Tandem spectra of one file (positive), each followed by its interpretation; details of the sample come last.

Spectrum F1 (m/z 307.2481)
81.0701 Th, 16 <C6H9+>
93.0700 Th, 13 <C7H9+>
95.0856 Th, 21 <C7H11+>
97.1012 Th, 11 <C7H13+>
107.0857 Th, 17 <C8H11+>
109.0650 Th, 11 <C7H9O+>
109.1013 Th, 14 <C8H13+>
115.1119 Th, 85 <C7H15O+>
117.0911 Th, 67 <C6H13O2+>
119.0857 Th, 15 <C9H11+>
121.1013 Th, 15 <C9H13+>
133.1015 Th, 12 <C10H13+>
145.1013 Th, 12 <C11H13+>
159.1171 Th, 12 <C12H15+>
173.1538 Th, 100 <C10H21O2+>
187.1121 Th, 11
229.1231 Th, 13
247.1325 Th, 11
247.1695 Th, 11
261.1850 Th, 17
271.1693 Th, 14
289.1797 Th, 31
What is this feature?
C16H35O5+; most likely C16H34O5 as [M+H]+. No structure assigned. Likely class: Organooxygen compounds. RT = 9.2 min.
Possible structures for C16H34O5 [M+H]+ (probability): 0.09 CCCCOCC(C)OCC(C)OCC(C)OCC(C)O; 0.03 2-[2-[2-(2-butoxypropoxy)propoxy]propoxy]propan-1-ol, CCCCOC(C)COC(C)COC(C)COC(C)CO; 0.88 none of these

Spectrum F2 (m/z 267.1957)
81.0701 Th, 4 <C6H9+>
95.0856 Th, 7 <C7H11+>
107.0856 Th, 7 <C8H11+>
109.1013 Th, 5 <C8H13+>
119.0856 Th, 5 <C9H11+>
121.1013 Th, 7 <C9H13+>
133.1013 Th, 12 <C10H13+>
142.1228 Th, 14
147.1169 Th, 15 <C11H15+>
149.1326 Th, 4
161.1326 Th, 10 <C12H17+>
163.1482 Th, 16 <C12H19+>
165.1275 Th, 5 <C11H17O+>
177.1638 Th, 9 <C13H21+ loss of C3H6O3>
189.1639 Th, 20 <C14H21+ loss of C2H6O3>
203.1796 Th, 17 <C15H23+ loss of CH2O2 + H2O>
207.1745 Th, 5 <C14H23O+ loss of C2H4O2>
213.1640 Th, 7 <C16H21+ loss of 3 H2O>
221.1902 Th, 15 <C15H25O+ loss of CH2O2>
231.1746 Th, 7 <C16H23O+ loss of 2 H2O>
249.1851 Th, 100 <C16H25O2+ loss of H2O>
Best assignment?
C16H27O3+; most likely C16H26O3 as [M+H]+. No structure assigned. RT = 9.1 min

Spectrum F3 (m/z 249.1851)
95.0856 Th, 13 <C7H11+>
107.0856 Th, 17 <C8H11+>
119.0856 Th, 14 <C9H11+>
121.1013 Th, 15 <C9H13+>
133.1013 Th, 23 <C10H13+>
147.1169 Th, 25 <C11H15+>
161.0963 Th, 13 <C11H13O+ loss of C5H12O>
161.1327 Th, 16 <C12H17+ loss of C4H8O2>
163.1483 Th, 21 <C12H19+ loss of C4H6O2>
171.1170 Th, 10 <C13H15+ loss of C3H10O2>
175.0568 Th, 13
177.1640 Th, 11 <C13H21+ loss of C3H4O2>
185.1326 Th, 15 <C14H17+ loss of C2H8O2>
189.0723 Th, 13
189.1277 Th, 15 <C13H17O+ loss of C3H8O>
189.1639 Th, 26 <C14H21+ loss of C2H4O2>
203.1796 Th, 23 <C15H23+ loss of CH2O2>
213.1640 Th, 11 <C16H21+ loss of 2 H2O>
221.1902 Th, 15 <C15H25O+ loss of CO>
231.1370 Th, 14
231.1733 Th, 19
249.1850 Th, 100 <C16H25O2+ precursor>
What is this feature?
Composition C16H25O2+; not identified further. RT = 9.2 min

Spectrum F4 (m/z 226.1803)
79.0544 Th, 6 <C6H7+>
81.0701 Th, 26 <C6H9+>
83.0857 Th, 23 <C6H11+>
91.0543 Th, 52 <C7H7+>
93.0700 Th, 12 <C7H9+>
95.0856 Th, 24 <C7H11+>
97.0649 Th, 8 <C6H9O+>
97.1013 Th, 15 <C7H13+>
100.0758 Th, 6 <C5H10NO+>
107.0856 Th, 20 <C8H11+>
111.0806 Th, 9 <C7H11O+>
114.0914 Th, 6 <C6H12NO+>
121.1013 Th, 17 <C9H13+>
124.1122 Th, 8 <C8H14N+>
138.1277 Th, 6 <C9H16N+ loss of C4H8O2>
163.1483 Th, 34 <C12H19+ loss of CH5NO2>
173.1328 Th, 11 <C13H17+ loss of 2 H2O + NH3>
180.1748 Th, 75 <C12H22N+ loss of CH2O2>
181.1588 Th, 13 <C12H21O+ loss of CH3NO>
198.1853 Th, 11
208.1696 Th, 15 <C13H22NO+ loss of H2O>
226.1803 Th, 100 <C13H24NO2+ precursor>
Annotation?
Level 3: related to the [M+H-H2O]+ ion of Brassylic acid, O=C(O)CCCCCCCCCCCC(=O)O, with +HN -O (-0.9840 Da). Ion formula C13H24NO2+. Probably O replaced by NH (such as acid to amide); the site is not known. The scaffold is a hypothesis. RT = 9.2 min

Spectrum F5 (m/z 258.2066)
81.0700 Th, 12 <C6H9+>
83.0856 Th, 9 <C6H11+>
93.0699 Th, 5 <C7H9+>
95.0855 Th, 10 <C7H11+>
97.0648 Th, 4
97.1012 Th, 7 <C7H13+>
107.0855 Th, 10 <C8H11+>
111.0804 Th, 4
121.1011 Th, 8 <C9H13+>
163.1481 Th, 26 <C12H19+ loss of C2H9NO3>
173.1325 Th, 10 <C13H17+ loss of CH11NO3>
180.1747 Th, 27 <C12H22N+ loss of C2H6O3>
181.1586 Th, 13 <C12H21O+ loss of C2H7NO2>
198.1852 Th, 5 <C12H24NO+ loss of C2H4O2>
208.1695 Th, 12 <C13H22NO+ loss of CH6O2>
226.1802 Th, 100 <C13H24NO2+ loss of CH4O>
Which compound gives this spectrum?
C14H28NO3+; most likely C14H27NO3 as [M+H]+. No structure assigned. Likely class: Fatty Acyls. RT = 9.2 min.
Possible structures for C14H27NO3 [M+H]+ (probability): 0.09 COC(=O)CCCCCCCCCCCC(N)=O (in silico); 0.03 14-amino-14-oxotetradecanoic acid, NC(=O)CCCCCCCCCCCCC(=O)O (in silico); 0.88 none of these

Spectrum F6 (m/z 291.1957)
95.0856 Th, 9 <C7H11+>
107.0856 Th, 10 <C8H11+>
119.0856 Th, 10 <C9H11+>
121.1012 Th, 7 <C9H13+>
133.1013 Th, 12 <C10H13+>
145.1013 Th, 7 <C11H13+>
157.1013 Th, 8 <C12H13+>
171.1169 Th, 12 <C13H15+>
175.1119 Th, 15 <C12H15O+>
185.1325 Th, 8 <C14H17+>
199.1119 Th, 7
203.1433 Th, 13 <C14H19O+ loss of C4H8O2>
211.1484 Th, 7 <C16H19+ loss of C2H8O3>
213.1637 Th, 12 <C16H21+ loss of C2H6O3>
215.1432 Th, 7 <C15H19O+ loss of C3H8O2>
229.1589 Th, 14 <C16H21O+ loss of C2H6O2>
231.1389 Th, 12 <C15H19O2+ loss of C3H8O>
231.1744 Th, 31 <C16H23O+ loss of C2H4O2>
255.1744 Th, 18 <C18H23O+ loss of 2 H2O>
273.1500 Th, 10
273.1850 Th, 100 <C18H25O2+ loss of H2O>
291.1955 Th, 48 <C18H27O3+ precursor>
What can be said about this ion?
Composition C18H27O3+; not identified further. RT = 9.2 min

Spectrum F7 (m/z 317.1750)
81.0701 Th, 27 <C6H9+>
93.0699 Th, 24 <C7H9+>
95.0856 Th, 29 <C7H11+>
105.0699 Th, 24 <C8H9+>
107.0856 Th, 31 <C8H11+>
109.1013 Th, 26 <C8H13+>
119.0856 Th, 32 <C9H11+>
121.1012 Th, 25 <C9H13+>
133.1013 Th, 30 <C10H13+>
145.1013 Th, 29 <C11H13+>
157.1013 Th, 33 <C12H13+>
159.1169 Th, 27 <C12H15+>
171.1169 Th, 28 <C13H15+>
173.1326 Th, 23 <C13H17+>
183.1170 Th, 25 <C14H15+>
197.1326 Th, 27 <C15H17+>
211.1483 Th, 26 <C16H19+>
257.1539 Th, 30 <C17H21O2+ loss of C2H4O2>
271.1696 Th, 46 <C18H23O2+ loss of CH2O2>
299.1644 Th, 46 <C19H23O3+ loss of H2O>
299.2008 Th, 45
317.1749 Th, 100 <C19H25O4+ precursor>
What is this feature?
Composition C19H25O4+; not identified further. RT = 9.1 min

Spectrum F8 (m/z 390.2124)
83.0493 Th, 9 <C5H7O+>
95.0856 Th, 5 <C7H11+>
101.0598 Th, 16 <C5H9O2+>
107.0856 Th, 3
111.0442 Th, 43 <C6H7O2+>
123.0806 Th, 3
129.0547 Th, 23 <C6H9O3+>
147.0653 Th, 6 <C6H11O4+>
169.0862 Th, 16 <C9H13O3+>
187.0966 Th, 100 <C9H15O4+>
227.1277 Th, 12 <C12H19O4+>
245.1380 Th, 9 <C12H21O5+>
355.1903 Th, 6
373.1864 Th, 99 <C18H29O8+ loss of NH3>
Identity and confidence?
Composition C18H32NO8+; not identified further. Likely class: Carboxylic acids and derivatives. RT = 9.1 min

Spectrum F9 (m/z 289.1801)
81.0701 Th, 17 <C6H9+>
93.0700 Th, 17 <C7H9+>
95.0856 Th, 20 <C7H11+>
105.0699 Th, 19 <C8H9+>
107.0856 Th, 22 <C8H11+>
109.1014 Th, 22 <C8H13+>
119.0857 Th, 23 <C9H11+>
121.1013 Th, 21 <C9H13+>
133.1012 Th, 23 <C10H13+>
145.1013 Th, 21 <C11H13+>
149.0600 Th, 17 <C9H9O2+>
157.1015 Th, 17 <C12H13+>
159.1171 Th, 23 <C12H15+>
171.1170 Th, 20 <C13H15+>
173.0965 Th, 18 <C12H13O+>
187.1120 Th, 20 <C13H15O+>
229.1232 Th, 23 <C15H17O2+ loss of C3H8O>
229.1594 Th, 21 <C16H21O+ loss of C2H4O2>
243.1755 Th, 32 <C17H23O+ loss of CH2O2>
271.1345 Th, 22
271.1704 Th, 61 <C18H23O2+ loss of H2O>
289.1812 Th, 100 <C18H25O3+ precursor>
What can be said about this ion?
Composition C18H25O3+; not identified further. RT = 9.0 min

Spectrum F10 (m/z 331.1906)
79.0545 Th, 18 <C6H7+>
95.0856 Th, 17 <C7H11+>
105.0700 Th, 29 <C8H9+>
107.0856 Th, 16 <C8H11+>
109.1013 Th, 43 <C8H13+>
111.0805 Th, 25 <C7H11O+>
111.1169 Th, 35 <C8H15+>
133.1013 Th, 16 <C10H13+>
145.1012 Th, 17 <C11H13+>
149.0599 Th, 36 <C9H9O2+>
151.0755 Th, 23 <C9H11O2+>
157.1013 Th, 17 <C12H13+>
159.0807 Th, 36 <C11H11O+>
161.0712 Th, 50
185.0963 Th, 22 <C13H13O+>
197.0269 Th, 48
267.1749 Th, 23 <C19H23O+ loss of CH2O2 + H2O>
269.1902 Th, 22 <C19H25O+ loss of CH2O3>
285.1855 Th, 24 <C19H25O2+ loss of CH2O2>
295.1689 Th, 24 <C20H23O2+ loss of 2 H2O>
313.1804 Th, 52 <C20H25O3+ loss of H2O>
331.1910 Th, 100 <C20H27O4+ precursor>
What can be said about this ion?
Composition C20H27O4+; not identified further. RT = 9.1 min

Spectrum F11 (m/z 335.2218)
81.0701 Th, 62 <C6H9+>
93.0700 Th, 57 <C7H9+>
95.0856 Th, 71 <C7H11+>
105.0700 Th, 50 <C8H9+>
107.0856 Th, 71 <C8H11+>
109.1013 Th, 85 <C8H13+>
117.0547 Th, 83 <C5H9O3+>
119.0856 Th, 79 <C9H11+>
121.1013 Th, 62 <C9H13+>
133.1013 Th, 67 <C10H13+>
145.1013 Th, 58 <C11H13+>
147.1170 Th, 48 <C11H15+>
159.1170 Th, 58 <C12H15+>
201.1640 Th, 53 <C15H21+>
229.1588 Th, 58 <C16H21O+>
243.1385 Th, 50
257.1539 Th, 56 <C17H21O2+ loss of C3H10O2>
271.1697 Th, 52 <C18H23O2+ loss of C2H8O2>
299.2010 Th, 75 <C20H27O2+ loss of 2 H2O>
317.1751 Th, 78
317.2116 Th, 100 <C20H29O3+ loss of H2O>
335.2220 Th, 96 <C20H31O4+ precursor>
Which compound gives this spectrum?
Composition C20H31O4+; not identified further. RT = 9.1 min

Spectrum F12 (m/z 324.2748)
97.1013 Th, 8 <C7H13+>
101.0962 Th, 7 <C6H13O+>
115.1119 Th, 64 <C7H15O+>
117.0911 Th, 43 <C6H13O2+>
173.1538 Th, 100 <C10H21O2+>
175.1331 Th, 6 <C9H19O3+>
193.1434 Th, 3
231.1956 Th, 4 <C13H27O3+ loss of C3H11NO2>
243.1749 Th, 4
247.1694 Th, 4
261.1850 Th, 6
271.1693 Th, 5
289.1800 Th, 12
307.1542 Th, 5
307.1907 Th, 12
307.2481 Th, 49 <C16H35O5+ loss of NH3>
Best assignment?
C16H38NO5+; most likely C16H34O5 as [M+NH4]+. No structure assigned. Likely class: Organooxygen compounds. RT = 9.2 min.
Possible structures for C16H34O5 [M+NH4]+ (probability): 0.45 CCCCOCC(C)OCC(C)OCC(C)OCC(C)O; 0.16 3-[3-[3-(3-butoxypropoxy)propoxy]propoxy]propan-1-ol, CCCCOCCCOCCCOCCCOCCCO; 0.04 2-[2-[2-(2-butoxypropoxy)propoxy]propoxy]propan-1-ol, CCCCOC(C)COC(C)COC(C)COC(C)CO; 0.35 none of these

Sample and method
Source given for the study: environmental samples
MS platform: Q Exactive
Study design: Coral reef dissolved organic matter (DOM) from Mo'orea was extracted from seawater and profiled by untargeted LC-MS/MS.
Setting: coral reef, Mo'orea
Material: seawater DOM (PPL extract)
Method: Q Exactive LC-MS/MS, PPL extract
Dataset: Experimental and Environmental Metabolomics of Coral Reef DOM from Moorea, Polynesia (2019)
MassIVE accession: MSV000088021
